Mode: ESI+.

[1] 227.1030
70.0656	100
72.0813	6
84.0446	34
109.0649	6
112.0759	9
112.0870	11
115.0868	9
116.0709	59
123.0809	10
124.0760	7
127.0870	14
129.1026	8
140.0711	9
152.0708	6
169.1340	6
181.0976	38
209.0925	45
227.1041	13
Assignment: Likely formula C10H14N2O4 ([M+H]+, ion C10H15N2O4+). Observed at 35 s.
Peak assignments: m/z 70.0656 C4H8N+; m/z 72.0813 C4H10N+; m/z 84.0446 C4H6NO+; m/z 109.0649 C7H9O+; m/z 112.0759 C6H10NO+; m/z 115.0868 C5H11N2O+; m/z 116.0709 C5H10NO2+; m/z 124.0760 C7H10NO+; m/z 127.0870 C6H11N2O+; m/z 129.1026 C6H13N2O+ (loss of C4H2O3); m/z 140.0711 C7H10NO2+ (loss of C3H5NO2); m/z 152.0708 C8H10NO2+ (loss of C2H5NO2); m/z 181.0976 C9H13N2O2+ (loss of CH2O2); m/z 209.0925 C10H13N2O3+ (loss of H2O); m/z 227.1041 C10H15N2O4+ precursor

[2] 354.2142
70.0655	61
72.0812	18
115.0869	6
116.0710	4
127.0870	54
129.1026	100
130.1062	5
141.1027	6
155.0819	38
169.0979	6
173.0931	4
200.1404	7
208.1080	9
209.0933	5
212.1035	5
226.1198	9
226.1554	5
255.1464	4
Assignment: Likely formula C16H27N5O4 ([M+H]+, ion C16H28N5O4+). Observed at 37 s.
Peak assignments: m/z 70.0655 C4H8N+; m/z 72.0812 C4H10N+; m/z 115.0869 C5H11N2O+; m/z 116.0710 C5H10NO2+; m/z 127.0870 C6H11N2O+; m/z 129.1026 C6H13N2O+; m/z 141.1027 C7H13N2O+; m/z 155.0819 C7H11N2O2+; m/z 169.0979 C8H13N2O2+; m/z 173.0931 C7H13N2O3+; m/z 200.1404 C9H18N3O2+; m/z 208.1080 C10H14N3O2+; m/z 209.0933 C10H13N2O3+; m/z 212.1035 C9H14N3O3+; m/z 226.1198 C10H16N3O3+; m/z 226.1554 C11H20N3O2+
Possible structures for C16H27N5O4 [M+H]+ (probability): 0.09 CC(NC(=O)C1CCCN1C(=O)CN)C(=O)NCC(=O)N1CCCC1 (in silico); 0.03 CNC(=O)C1CCCN1C(=O)C(C)NC(=O)C1CCCN1C(=O)CN (in silico); 0.88 something else

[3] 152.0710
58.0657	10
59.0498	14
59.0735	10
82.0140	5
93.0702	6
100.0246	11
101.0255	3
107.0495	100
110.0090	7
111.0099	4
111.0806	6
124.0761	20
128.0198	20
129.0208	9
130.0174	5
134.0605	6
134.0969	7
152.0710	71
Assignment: Composition C8H10NO2+; not identified further. Observed at 35 s.
Peak assignments: m/z 59.0498 C3H7O+ (loss of C5H3NO); m/z 93.0702 C7H9+ (loss of CHNO2); m/z 107.0495 C7H7O+ (loss of CH3NO); m/z 124.0761 C7H10NO+ (loss of CO); m/z 134.0605 C8H8NO+ (loss of H2O); m/z 152.0710 C8H10NO2+ precursor

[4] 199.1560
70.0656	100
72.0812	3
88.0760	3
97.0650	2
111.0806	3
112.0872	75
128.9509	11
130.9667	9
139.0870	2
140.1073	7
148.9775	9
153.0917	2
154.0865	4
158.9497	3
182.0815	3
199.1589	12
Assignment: Composition C9H19N4O+; not identified further. Observed at 41 s.
Peak assignments: m/z 70.0656 C4H8N+; m/z 112.0872 C5H10N3+ (loss of C4H9NO); m/z 140.1073 C8H14NO+ (loss of CH5N3)

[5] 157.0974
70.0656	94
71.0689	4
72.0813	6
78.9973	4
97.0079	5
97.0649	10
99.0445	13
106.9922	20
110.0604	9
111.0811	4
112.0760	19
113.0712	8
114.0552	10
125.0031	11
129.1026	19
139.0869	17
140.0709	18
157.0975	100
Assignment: Composition C7H13N2O2+; not identified further. Observed at 37 s.
Peak assignments: m/z 70.0656 C4H8N+ (loss of C3H5NO2); m/z 72.0813 C4H10N+ (loss of C3H3NO2); m/z 97.0649 C6H9O+ (loss of CH4N2O); m/z 99.0445 C5H7O2+ (loss of C2H6N2); m/z 110.0604 C6H8NO+ (loss of CH5NO); m/z 112.0760 C6H10NO+ (loss of CH3NO); m/z 113.0712 C5H9N2O+ (loss of C2H4O); m/z 114.0552 C5H8NO2+ (loss of C2H5N); m/z 129.1026 C6H13N2O+ (loss of CO); m/z 139.0869 C7H11N2O+ (loss of H2O); m/z 140.0709 C7H10NO2+ (loss of NH3); m/z 157.0975 C7H13N2O2+ precursor

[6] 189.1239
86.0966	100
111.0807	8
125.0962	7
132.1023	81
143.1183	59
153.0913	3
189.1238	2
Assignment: Likely formula C8H16N2O3 ([M+H]+, ion C8H17N2O3+). Observed at 38 s.
Peak assignments: m/z 86.0966 C5H12N+; m/z 111.0807 C7H11O+ (loss of CH6N2O2); m/z 132.1023 C6H14NO2+ (loss of C2H3NO); m/z 143.1183 C7H15N2O+ (loss of CH2O2); m/z 189.1238 C8H17N2O3+ precursor
Possible structures for C8H16N2O3 [M+H]+ (probability): 0.15 Gly-Ile, CCC(C)C(NC(=O)CN)C(=O)O; 0.12 Gly-Leu, CC(C)CC(NC(=O)CN)C(=O)O; 0.73 something else

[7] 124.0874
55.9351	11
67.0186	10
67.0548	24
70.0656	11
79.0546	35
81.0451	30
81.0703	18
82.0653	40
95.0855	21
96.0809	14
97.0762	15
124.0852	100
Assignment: Composition C6H10N3+; not identified further. Observed at 35 s.
Peak assignments: m/z 67.0548 C5H7+ (loss of CH3N3); m/z 70.0656 C4H8N+ (loss of C2H2N2); m/z 81.0451 C4H5N2+ (loss of C2H5N); m/z 82.0653 C5H8N+ (loss of CH2N2); m/z 97.0762 C5H9N2+ (loss of HCN)
Possible structures for C6H9N3 [M+H]+ (probability): 0.06 2-amino-4,6-dimethylpyrimidine, Cc1cc(C)nc(N)n1; 0.04 Ampyzine, CN(C)c1cnccn1; 0.03 benzene-1,2,4-triamine, Nc1ccc(N)c(N)c1; 0.87 something else

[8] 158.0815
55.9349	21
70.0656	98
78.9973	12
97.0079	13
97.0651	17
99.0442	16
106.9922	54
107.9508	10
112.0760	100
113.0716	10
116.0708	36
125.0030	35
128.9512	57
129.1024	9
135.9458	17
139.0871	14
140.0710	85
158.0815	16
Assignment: Likely formula C7H11NO3 ([M+H]+, ion C7H12NO3+). Observed at 38 s.
Peak assignments: m/z 70.0656 C4H8N+ (loss of C3H4O3); m/z 97.0651 C6H9O+ (loss of CH3NO2); m/z 99.0442 C5H7O2+ (loss of C2H5NO); m/z 112.0760 C6H10NO+ (loss of CH2O2); m/z 116.0708 C5H10NO2+ (loss of C2H2O); m/z 140.0710 C7H10NO2+ (loss of H2O); m/z 158.0815 C7H12NO3+ precursor
Possible structures for C7H11NO3 [M+H]+ (probability): 0.46 N-acetylproline, CC(=O)N1CCCC1C(=O)O; 0.54 something else

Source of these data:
Species: Homo sapiens
Mass spectrometer: Q Exactive
Sample metadata: material: tooth crown (enamel and dentin); method: C18 LC-MS/MS positive mode DDA, Q Exactive; treatment: no bleaching (control)
Dataset: phase 3 300 human teeth samples
Keywords: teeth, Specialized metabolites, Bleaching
